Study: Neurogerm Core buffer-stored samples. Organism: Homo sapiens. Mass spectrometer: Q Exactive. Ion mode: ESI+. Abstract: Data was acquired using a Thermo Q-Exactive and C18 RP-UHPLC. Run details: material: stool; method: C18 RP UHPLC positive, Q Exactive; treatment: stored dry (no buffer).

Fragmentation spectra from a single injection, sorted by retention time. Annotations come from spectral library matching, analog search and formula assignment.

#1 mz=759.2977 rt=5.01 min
> 20 %: [73.029 [C3H5O2+] / 87.044 [C4H7O2+] / 89.060 / 133.086 / 151.030 [C5H8N2NaS+] / 177.112 / 180.102 [C10H14NO2+] / 209.072 [C8H14N2NaOS+] / 573.215 / 701.253 [C34H42N6NaO5S2+ (C3H6O lost)] / 759.300 [C37H48N6NaO6S2+ (precursor)]]
5–20 %: [69.034 [C4H5O+] / 80.055 / 458.206]
Assignment: Ion C37H48N6NaO6S2+, likely [M+Na]+ of C37H48N6O6S2; structure open. Likely class: Carboxylic acids and derivatives. Another ion of the same compound would help confirm this. Estimated probability 0.90.

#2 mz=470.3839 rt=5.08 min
> 20 %: [381.316 [C27H41O+ (H11NO4 lost)] / 399.326 [C27H43O2+ (H9NO3 lost)] / 417.337 [C27H45O3+ (2 H2O + NH3 lost)]]
5–20 %: [81.070 [C6H9+] / 109.101 [C8H13+] / 145.101 [C11H13+] / 159.117 [C12H15+] / 213.164 [C16H21+] / 253.195 [C19H25+] / 255.211 [C19H27+] / 345.181 / 363.305 / 382.318 / 400.329]
Assignment: Ion C27H52NO5+, likely [M+NH4]+ of C27H48O5; structure open. Estimated probability 0.99.
Candidates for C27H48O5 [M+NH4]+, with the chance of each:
  5beta-Bufol, CC(CCCC(C)(O)CO)C1CCC2C3C(O)CC4CC(O)CCC4(C)C3CC(O)C12C: 0.14
  5b-Cholestane-3a,7a,12a,24,25-pentol, CC(CCC(O)C(C)(C)O)C1CCC2C3C(O)CC4CC(O)CCC4(C)C3CC(O)C12C: 0.08
  5b-Cholestane-3a,7a,12a,23R,25-pentol, CC(CC(O)CC(C)(C)O)C1CCC2C3C(O)CC4CC(O)CCC4(C)C3CC(O)C12C: 0.05
  5beta-cholestane-3alpha,7alpha,12alpha,24,26-pentol, CC(CO)C(O)CCC(C)C1CCC2C3C(O)CC4CC(O)CCC4(C)C3CC(O)C12C: 0.04
  something else: 0.69

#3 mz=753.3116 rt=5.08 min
> 20 %: [140.053 [C7H10NS+] / 171.095 [C8H15N2S+] / 197.074 [C9H13N2OS+] / 268.148 [C13H22N3OS+] / 296.143]
5–20 %: [89.060 / 98.006 [C4H4NS+] / 133.086 / 138.038 / 156.011 / 158.064 / 169.079 [C8H13N2S+] / 392.200 / 458.173]
Assignment: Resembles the [M+H]+ spectrum of Ritonavir (CC(C)c1nc(CN(C)C(=O)NC(C(=O)NC(Cc2ccccc2)CC(O)C(Cc2ccccc2)NC(=O)OCc2cncs2)C(C)C)cs1, m/z 721.3200); the precursor differs by +O2. Likely C37H48N6O7S2, observed as [M+H]+. Probably two more oxygens; the site is not known. The link is tentative.

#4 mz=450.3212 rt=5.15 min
> 20 %: [76.040 [C2H6NO2+] / 339.268 [C24H35O+] / 414.301 [C26H40NO3+ (2 H2O lost)]]
5–20 %: [107.086 [C8H11+] / 133.101 [C10H13+] / 135.117 [C10H15+] / 158.082 [C7H12NO3+] / 161.133 [C12H17+] / 175.148 [C13H19+] / 201.164 [C15H21+] / 211.147 [C16H19+] / 215.181 / 321.258 [C24H33+] / 415.303]
Assignment: C26H43NO5, seen as [M+H]+. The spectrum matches Glycoursodeoxycholic acid, CC(CCC(=O)NCC(=O)O)C1CCC2C3C(O)CC4CC(O)CCC4(C)C3CCC12C (MSI level 2). The spectrum does not separate it from glycodeoxycholic acid (CC(CCC(=O)NCC(=O)O)C1CCC2C3CCC4CC(O)CCC4(C)C3CC(O)C12C). Class: Lipids and lipid-like molecules > Steroids and steroid derivatives.

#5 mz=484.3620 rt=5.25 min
> 20 %: [156.011 / 162.113 [C7H16NO3+] / 413.305 [C27H41O3+ (H9NO3 lost)] / 431.316 [C27H43O4+ (2 H2O + NH3 lost)]]
5–20 %: [86.097 / 92.049 / 108.044 / 145.101 [C11H13+] / 212.107 [C14H14NO+] / 214.123 [C14H16NO+] / 327.206 / 329.222 / 367.299 [C26H39O+] / 414.309]
Assignment: Ion formula C27H50NO6+; adduct and structure open. Estimated probability 0.99.

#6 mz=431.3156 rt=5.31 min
> 20 %: [395.293 [C27H39O2+ (2 H2O lost)] / 413.305 [C27H41O3+ (H2O lost)]]
5–20 %: [90.977 / 95.086 [C7H11+] / 109.101 [C8H13+] / 119.086 [C9H11+] / 145.102 [C11H13+] / 158.964 / 159.117 [C12H15+] / 226.951 / 235.169 [C15H23O2+] / 287.201 [C19H27O2+] / 377.285 [C27H37O+ (3 H2O lost)] / 431.316 [C27H43O4+ (precursor)]]
Assignment: Ion formula C27H43O4+; adduct and structure open. Likely class: Steroids and steroid derivatives. Estimated probability 1.00. Co-elutes with 5, which gives this ion as a fragment: possibly formed in the source.

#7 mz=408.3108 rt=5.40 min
> 20 %: [145.101 [C11H13+] / 309.257 [C23H33+ (CH9NO4 lost)] / 337.252 [C24H33O+ (H9NO3 lost)] / 355.263 [C24H35O2+ (2 H2O + NH3 lost)] / 373.274 [C24H37O3+ (H2O + NH3 lost)]]
5–20 %: [149.133 [C11H17+] / 199.148 [C15H19+] / 201.164 [C15H21+] / 215.180 [C16H23+] / 310.260 / 319.242 / 356.267 / 374.277 / 391.284 [C24H39O4+ (NH3 lost)]]
Assignment: C24H38O4, [M+NH4]+: 12-Ketolithocholic acid or an isomer (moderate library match). CC(CCC(=O)O)C1CCC2C3CCC4CC(O)CCC4(C)C3CC(=O)C12C. (Steroids and steroid derivatives)

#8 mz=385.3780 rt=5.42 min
> 20 %: [86.097 [C5H12N+] / 350.342 [C23H44NO+ (H2O + NH3 lost)] / 367.369 [C23H47N2O+ (H2O lost)] / 385.379 [C23H49N2O2+ (precursor)]]
5–20 %: [98.006 / 103.123 [C5H15N2+] / 368.372]
≤ 5 %: [72.081 / 81.070 [C6H9+] / 95.086 / 135.117 [C10H15+] / 250.158]
Assignment: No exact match. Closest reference: 3-hydroxytetradecanoyl cadaverine, CCCCCCCCCCCC(O)CC(=O)NCCCCCN ([M+H]+ 329.3163), shifted by +56.0626 (+C4H8). So [M+H]+ of C23H48N2O2. Treat the relationship as a lead only.

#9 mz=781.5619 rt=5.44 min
> 20 %: [145.102 [C11H13+] / 309.257 [C23H33+] / 337.253 [C24H33O+] / 355.264 [C24H35O2+] / 373.274 [C24H37O3+] / 391.285 [C24H39O4+]]
5–20 %: [69.034 [C4H5O+] / 89.060 / 149.133 [C11H17+] / 215.180 [C16H23+] / 356.267 / 374.277]
≤ 5 %: [155.071 / 319.243]
Assignment: Ion formula C48H77O8+; adduct and structure open. Likely class: Steroids and steroid derivatives. Estimated probability 1.00.

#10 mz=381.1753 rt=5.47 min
> 20 %: [95.049 [C6H7O+] / 99.044 [C5H7O2+] / 155.070 [C8H11O3+] / 363.305]
5–20 %: [75.044 [C3H7O2+] / 85.028 [C4H5O2+] / 95.085 [C7H11+] / 109.028 [C6H5O2+] / 125.060 [C7H9O2+] / 127.075 [C7H11O2+] / 141.054 [C7H9O3+] / 166.087 / 269.190 / 317.211]
Assignment: Ion formula C16H29O10+; adduct and structure open. Estimated probability 0.98.
Candidates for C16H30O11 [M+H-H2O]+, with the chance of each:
  COCC1OC(OC2C(COC)OC(O)C(OC)C2O)C(OC)C(O)C1O: 0.30
  COCC1OC(OC2C(COC)OC(O)C(O)C2OC)C(O)C(OC)C1O: 0.12
  something else: 0.58

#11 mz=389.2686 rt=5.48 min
> 20 %: [145.101 [C11H13+] / 147.117 [C11H15+] / 325.252 [C23H33O+ (CH2O2 + H2O lost)] / 353.248 [C24H33O2+ (2 H2O lost)] / 371.258 [C24H35O3+ (H2O lost)]]
5–20 %: [159.117 [C12H15+] / 161.132 [C12H17+] / 165.127 [C11H17O+] / 199.148 [C15H19+] / 211.148 [C16H19+] / 213.164 [C16H21+] / 307.241 [C23H31+ (CH6O4 lost)] / 326.256 / 335.236 [C24H31O+ (3 H2O lost)]]
Assignment: Ion formula C24H37O4+; adduct and structure open. Estimated probability 1.00.

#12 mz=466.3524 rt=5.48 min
> 20 %: [145.101 [C11H13+] / 287.200 / 313.216 / 377.284 [C27H37O+ (H11NO4 lost)] / 395.295 [C27H39O2+ (H9NO3 lost)] / 413.305 [C27H41O3+ (2 H2O + NH3 lost)]]
5–20 %: [143.086 [C11H11+] / 169.101 [C13H13+] / 225.164 [C17H21+] / 251.179 [C19H23+] / 269.189 / 295.205 / 396.298 / 431.316 [C27H43O4+ (H2O + NH3 lost)]]
Assignment: Ion C27H48NO5+, likely [M+NH4]+ of C27H44O5; structure open. Likely class: Steroids and steroid derivatives. Estimated probability 0.98.
Candidates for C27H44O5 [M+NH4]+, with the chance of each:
  3alpha,12alpha-Dihydroxy-7-oxo-5beta-cholestan-26-oic acid, CC(CCCC(C)C1CCC2C3C(=O)CC4CC(O)CCC4(C)C3CC(O)C12C)C(=O)O: 0.15
  CC1(C)CCC(C(C)(O)C2CCC3(O)C4=CCC5CC(O)C(O)CC5(C)C4CCC23C)O1: 0.04
  something else: 0.81

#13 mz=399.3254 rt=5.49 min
> 20 %: [71.086 [C5H11+] / 95.086 [C7H11+] / 109.101 [C8H13+] / 159.117 [C12H15+] / 203.180 [C15H23+] / 225.164 [C17H21+] / 251.180 / 255.211 [C19H27+] / 269.190 [C19H25O+] / 281.226 [C21H29+] / 287.200 [C19H27O2+] / 363.305 [C27H39+ (2 H2O lost)] / 381.316 [C27H41O+ (H2O lost)] / 399.327 [C27H43O2+ (precursor)]]
Assignment: Ion formula C27H43O2+; adduct and structure open. Likely class: Steroids and steroid derivatives. Estimated probability 0.99.

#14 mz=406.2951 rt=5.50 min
> 20 %: [147.117 [C11H15+] / 325.252 [C23H33O+ (CH7NO3 lost)] / 353.248 [C24H33O2+ (2 H2O + NH3 lost)] / 371.258 [C24H35O3+ (H2O + NH3 lost)]]
5–20 %: [145.101 [C11H13+] / 165.127 [C11H17O+] / 307.241 [C23H31+ (CH9NO4 lost)] / 326.256 / 335.237 [C24H31O+ (H9NO3 lost)] / 372.262 / 389.269 [C24H37O4+ (NH3 lost)]]
≤ 5 %: [161.133 [C12H17+] / 199.148 [C15H19+] / 213.164 [C16H21+]]
Assignment: Ion formula C24H40NO4+; adduct and structure open. Likely class: Steroids and steroid derivatives. Estimated probability 1.00.

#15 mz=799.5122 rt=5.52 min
> 20 %: [411.251]
5–20 %: [69.034 [C4H5O+] / 73.029 [C3H5O2+] / 89.060 / 133.086 / 166.123 / 412.257]
≤ 5 %: [113.060 / 155.070 [C8H11O3+] / 462.383]
Assignment: Ion C48H72NaO8+, likely [2M+Na]+ of C24H36O4; structure open. Likely class: Steroids and steroid derivatives. Another ion of the same compound would help confirm this. Estimated probability 0.91.

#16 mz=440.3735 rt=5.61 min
> 20 %: [99.044 [C5H7O2+] / 155.070 [C8H11O3+] / 253.195 / 369.316 [C26H41O+ (H9NO3 lost)] / 387.326 [C26H43O2+ (2 H2O + NH3 lost)]]
5–20 %: [85.028 [C4H5O2+] / 95.049 [C6H7O+] / 95.086 [C7H11+] / 109.101 [C8H13+] / 121.101 [C9H13+] / 140.053 / 156.074 / 351.304 [C26H39+ (H11NO4 lost)] / 370.320]
Assignment: Ion C26H50NO4+, likely [M+NH4]+ of C26H46O4; structure open. Likely class: Steroids and steroid derivatives. Estimated probability 0.97.
Candidates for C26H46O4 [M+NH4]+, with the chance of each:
  CC(CCC(C)(C)O)C1CCC2C3C(O)CC4CC(O)CCC4(C)C3CC(O)C12C: 0.13
  CCC(O)CCC(C)C1CCC2C3C(O)CC4CC(O)CCC4(C)C3CC(O)C12C: 0.04
  something else: 0.83

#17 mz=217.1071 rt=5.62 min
> 20 %: [80.948 / 81.034 [C5H5O+] / 97.028 [C5H5O2+] / 113.060 [C6H9O2+] / 141.055 [C7H9O3+ (C3H8O2 lost)] / 217.105 [C10H17O5+ (precursor)]]
5–20 %: [59.050 [C3H7O+] / 71.049 [C4H7O+] / 85.028 [C4H5O2+] / 99.044 [C5H7O2+] / 109.029 [C6H5O2+] / 111.044 [C6H7O2+] / 127.039 [C6H7O3+ (C4H10O2 lost)] / 176.105]
Assignment: Ion formula C10H17O5+; adduct and structure open. Estimated probability 0.98.

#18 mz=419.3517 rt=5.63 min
> 20 %: [81.070 [C6H9+] / 85.065 [C5H9O+] / 95.086 [C7H11+] / 107.085 [C8H11+] / 109.101 [C8H13+] / 121.101 [C9H13+] / 135.117 [C10H15+] / 149.133 [C11H17+] / 161.132 [C12H17+] / 201.164 [C15H21+] / 255.211 / 365.319 [C27H41+ (3 H2O lost)] / 383.331 [C27H43O+ (2 H2O lost)] / 401.342 [C27H45O2+ (H2O lost)]]
Assignment: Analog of Panaxadiol (CC1(C)CCCC(C)(C2CCC3(C)C2C(O)CC2C4(C)CCC(O)C(C)(C)C4CCC23C)O1); mass difference -42.0470, -C3H6. So [M+H]+ of C27H46O3. Treat the relationship as a lead only.

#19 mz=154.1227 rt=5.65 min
> 20 %: [95.049 [C6H7O+ (C3H9N lost)] / 154.123 [C9H16NO+ (precursor)]]
5–20 %: [127.075]
≤ 5 %: [67.055 [C5H7+ (C4H9NO lost)] / 71.049 [C4H7O+ (C5H9N lost)] / 72.937 / 81.034 [C5H5O+ (C4H11N lost)] / 95.085 [C7H11+ (C2H5NO lost)] / 97.065 [C6H9O+ (C3H7N lost)] / 112.052 / 113.964 / 123.044 / 125.060 / 131.974]
Assignment: Ion formula C9H16NO+; adduct and structure open. Estimated probability 1.00.

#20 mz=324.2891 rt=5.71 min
> 20 %: [62.061 [C2H8NO+] / 324.290 [C20H38NO2+ (precursor)]]
5–20 %: [81.070 [C6H9+] / 95.086 [C7H11+]]
≤ 5 %: [67.055 / 307.264]
Assignment: Lipid NAE 18:2 (C20H37NO2, [M+H]+); chains and positions are not fixed. Estimated probability 0.97.

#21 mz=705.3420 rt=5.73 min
> 20 %: [140.053 [C7H10NS+] / 171.095 [C8H15N2S+] / 197.074 [C9H13N2OS+] / 268.148 [C13H22N3OS+] / 296.143]
5–20 %: [73.029 / 82.029 [C4H4NO+] / 87.044 / 89.060 / 133.086 / 158.064 / 250.159 / 269.150 / 410.209]
Assignment: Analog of Ritonavir (CC(C)c1nc(CN(C)C(=O)NC(C(=O)NC(Cc2ccccc2)CC(O)C(Cc2ccccc2)NC(=O)OCc2cncs2)C(C)C)cs1); mass difference -15.9772, +O -S. That gives C37H48N6O6S ([M+H]+). Treat the relationship as a lead only.

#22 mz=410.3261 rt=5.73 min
> 20 %: [357.279 [C24H37O2+ (2 H2O + NH3 lost)]]
5–20 %: [81.070 [C6H9+] / 95.086 [C7H11+] / 135.117 [C10H15+] / 149.133 [C11H17+] / 161.133 [C12H17+] / 175.148 [C13H19+] / 195.138 [C12H19O2+] / 215.180 [C16H23+] / 221.154 [C14H21O2+] / 321.257 [C24H33+ (H11NO4 lost)] / 339.268 [C24H35O+ (H9NO3 lost)] / 356.267 / 358.282]
Assignment: Deoxycholic acid, C24H40O4, [M+NH4]+, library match (level 2). SMILES CC(CCC(=O)O)C1CCC2C3CCC4CC(O)CCC4(C)C3CC(O)C12C The spectrum does not separate it from ChenoDeoxyCholic acid (CC(CCC(=O)O)C1CCC2C3C(O)CC4CC(O)CCC4(C)C3CCC12C).

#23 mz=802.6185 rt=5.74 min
> 20 %: [357.279 [C24H37O2+]]
5–20 %: [215.180 [C16H23+] / 339.268 [C24H35O+] / 358.283 / 375.289 [C24H39O3+]]
≤ 5 %: [135.117 / 175.148 / 195.138 / 221.154 / 243.211 / 247.169 / 321.257 / 410.326 [C24H44NO4+]]
Assignment: Ion formula C48H84NO8+; adduct and structure open. Another ion of the same compound would help confirm this. Estimated probability 0.97.

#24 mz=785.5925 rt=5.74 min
> 20 %: [357.279 [C24H37O2+]]
5–20 %: [135.117 [C10H15+] / 195.138 [C12H19O2+] / 215.180 [C16H23+] / 221.154 [C14H21O2+] / 321.257 [C24H33+] / 339.269 [C24H35O+] / 358.282]
≤ 5 %: [147.117 [C11H15+] / 149.133 [C11H17+] / 161.133 [C12H17+] / 175.148 [C13H19+] / 243.210 [C18H27+] / 247.169 [C16H23O2+]]
Assignment: Ion formula C48H81O8+; adduct and structure open. Likely class: Steroids and steroid derivatives. Estimated probability 1.00.
Candidates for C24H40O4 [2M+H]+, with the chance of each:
  Deoxycholic acid, CC(CCC(=O)O)C1CCC2C3CCC4CC(O)CCC4(C)C3CC(O)C12C: 0.30
  ChenoDeoxyCholic acid, CC(CCC(=O)O)C1CCC2C3C(O)CC4CC(O)CCC4(C)C3CCC12C: 0.13
  Hyodeoxycholic acid, CC(CCC(=O)O)C1CCC2C3CC(O)C4CC(O)CCC4(C)C3CCC12C: 0.05
  CC(CCC(=O)O)C1CCC2C3CCC4CC(O)CCC4(C)C3C(O)CC12C: 0.04
  1beta,3alpha-Dihydroxy-5beta-cholan-24-oic Acid, CC(CCC(=O)O)C1CCC2C3CCC4CC(O)CC(O)C4(C)C3CCC12C: 0.03
  something else: 0.45

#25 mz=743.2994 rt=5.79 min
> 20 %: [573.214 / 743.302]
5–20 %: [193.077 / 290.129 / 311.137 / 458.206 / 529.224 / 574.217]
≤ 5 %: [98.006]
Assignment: Ritonavir, C37H48N6O5S2, [M+Na]+, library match (level 2). SMILES CC(C)c1nc(CN(C)C(=O)NC(C(=O)NC(Cc2ccccc2)CC(O)C(Cc2ccccc2)NC(=O)OCc2cncs2)C(C)C)cs1

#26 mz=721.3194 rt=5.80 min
> 20 %: [140.053 [C7H10NS+] / 171.095 [C8H15N2S+] / 197.074 [C9H13N2OS+] / 268.147 [C13H22N3OS+] / 296.142]
5–20 %: [98.006 [C4H4NS+] / 250.159 / 426.184]
≤ 5 %: [158.063 [C7H12NOS+] / 198.078 / 269.150]
Assignment: Level 2: Ritonavir | C37H48N6O5S2 | [M+H]+ | CC(C)c1nc(CN(C)C(=O)NC(C(=O)NC(Cc2ccccc2)CC(O)C(Cc2ccccc2)NC(=O)OCc2cncs2)C(C)C)cs1 A positional isomer or stereoisomer could give the same spectrum. Class: Organic acids and derivatives > Carboxylic acids and derivatives.

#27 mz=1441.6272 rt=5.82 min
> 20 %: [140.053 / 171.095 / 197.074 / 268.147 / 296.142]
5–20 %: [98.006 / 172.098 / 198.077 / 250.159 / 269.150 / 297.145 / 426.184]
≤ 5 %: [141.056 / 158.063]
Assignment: No annotation.

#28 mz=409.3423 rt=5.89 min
> 20 %: [84.081 [C5H10N+]]
5–20 %: [130.086 [C6H12NO2+] / 147.113 [C6H15N2O2+] / 346.310 [C23H40NO+ (CH5NO2 lost)] / 409.345 [C24H45N2O3+ (precursor)]]
≤ 5 %: [155.070 [C8H11O3+]]
Assignment: Ion C24H45N2O3+, likely [M+H]+ of C24H44N2O3; structure open. Likely class: Carboxylic acids and derivatives. Estimated probability 0.99.

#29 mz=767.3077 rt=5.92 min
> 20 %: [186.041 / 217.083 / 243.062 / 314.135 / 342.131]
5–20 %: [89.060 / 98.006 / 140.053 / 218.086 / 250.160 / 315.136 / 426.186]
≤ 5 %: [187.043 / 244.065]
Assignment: No annotation.

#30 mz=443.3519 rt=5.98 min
> 20 %: [165.091 [C10H13O2+]]
5–20 %: [69.070 [C5H9+] / 81.070 [C6H9+] / 83.085 [C6H11+] / 85.029 [C4H5O2+] / 95.085 [C7H11+] / 109.101 [C8H13+] / 121.101 [C9H13+] / 123.117 [C9H15+] / 149.133 [C11H17+] / 155.070 [C8H11O3+] / 177.091 [C11H13O2+] / 203.107 [C13H15O2+]]
≤ 5 %: [205.123 [C13H17O2+]]
Assignment: Ion formula C29H47O3+; adduct and structure open. Likely class: Prenol lipids. Estimated probability 1.00.

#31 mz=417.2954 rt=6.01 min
> 20 %: [81.070 [C6H9+] / 106.050 [C3H8NO3+] / 145.061 [C5H9N2O3+] / 237.222 [C16H29O+] / 312.252 [C18H34NO3+] / 399.282]
5–20 %: [60.045 [C2H6NO+] / 95.085 [C7H11+] / 99.080 [C6H11O+] / 116.034 [C4H6NO3+] / 135.117 [C10H15+] / 163.072 [C5H11N2O4+] / 266.247 [C17H32NO+] / 399.330]
Assignment: Ion C21H41N2O6+, likely [M+H]+ of C21H40N2O6; structure open. Estimated probability 0.97.
Candidates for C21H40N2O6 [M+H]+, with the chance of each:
  CCCCCCCCCCCCCC(O)CC(=O)NCC(=O)NC(CO)C(=O)O (in silico): 0.15
  CC(C)CCCCCCCCCCC(O)CC(=O)NCC(=O)NC(CO)C(=O)O (in silico): 0.06
  something else: 0.79

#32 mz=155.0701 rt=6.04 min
> 20 %: [95.049 [C6H7O+ (C2H4O2 lost)] / 127.075 [C7H11O2+ (CO lost)] / 155.070 [C8H11O3+ (precursor)]]
5–20 %: [67.055 [C5H7+ (C3H4O3 lost)] / 71.049 [C4H7O+ (C4H4O2 lost)] / 97.065 [C6H9O+ (C2H2O2 lost)] / 125.060 [C7H9O2+ (CH2O lost)]]
≤ 5 %: [81.034 / 96.052 / 112.052 / 113.964 / 123.044]
Assignment: Ion formula C8H11O3+; adduct and structure open. Estimated probability 1.00.

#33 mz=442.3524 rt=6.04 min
> 20 %: [85.028 [C4H5O2+] / 442.353 [C25H48NO5+ (precursor)]]
5–20 %: [60.081 [C3H10N+] / 145.050 [C6H9O4+] / 165.091 [C10H13O2+]]
≤ 5 %: [69.070 / 81.070 [C6H9+] / 83.086 / 95.085 [C7H11+] / 103.039 / 109.101 / 144.102 [C7H14NO2+]]
Assignment: Level 3: CAR 18:1;O | C25H47NO5 | [M+H]+.
